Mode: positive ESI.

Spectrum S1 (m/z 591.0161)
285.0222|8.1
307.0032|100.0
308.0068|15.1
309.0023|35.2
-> Ion formula C20H18Cl2N8NaO4S2+; adduct and structure open. Class: Benzene and substituted derivatives. It comes off at 2.7 min.

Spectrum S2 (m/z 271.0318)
108.0438|6.6 <C6H6NO+ loss of C3H5N3OS2>
156.0110|59.4 <C6H6NO2S+ (piece *S(=O)(=O)c1ccc(N)cc1)>
157.0132|5.4
158.0084|3.3 <C6H8NS2+ loss of C3H3N3O2>
271.0310|100.0 <C9H11N4O2S2+ precursor>
-> Putatively sulfamethizole (C9H10N4O2S2, [M+H]+): Cc1nnc(NS(=O)(=O)c2ccc(N)cc2)s1. Class: Benzenoids / Benzene and substituted derivatives. It comes off at 2.5 min.

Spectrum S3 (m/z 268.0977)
167.0795|1.2
184.1134|19.9 <C13H14N+ loss of C3O3>
186.0974|1.7
196.1089|1.9
200.1068|1.4
212.1062|10.9 <C14H14NO+ loss of C2O2>
239.2599|1.8
251.2069|2.3
268.0981|100.0 <C16H14NO3+ precursor>
-> Ion formula C16H14NO3+; adduct and structure open. It comes off at 4.6 min.
Structure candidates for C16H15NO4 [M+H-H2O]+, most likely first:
  Coumarin 343, O=C(O)c1cc2cc3c4c(c2oc1=O)CCCN4CCC3 0.30
  not listed 0.70

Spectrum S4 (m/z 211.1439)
86.0968|4.7 <C5H12N+ loss of C6H7NO2>
98.0472|2.4
99.0604|1.5
125.0040|1.7
138.1232|2.4
139.1218|2.4 <C8H15N2+ loss of C3H4O2>
175.1542|1.6
183.1490|10.6 <C10H19N2O+ loss of CO>
195.0571|2.4
195.9564|0.8
211.1438|100.0 <C11H19N2O2+ precursor>
-> Ion C11H19N2O2+, likely [M+H]+ of C11H18N2O2; structure open. Class: Carboxylic acids and derivatives. It comes off at 5.8 min.
Structure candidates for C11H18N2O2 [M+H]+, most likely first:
  Cyclo(proline-leucine), CC(C)CC1NC(=O)C2CCCN2C1=O 0.37
  not listed 0.63

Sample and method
Mass spectrometer: maXis
Run type: pooled QC
Study: Staphylococcus healthy skin isolates
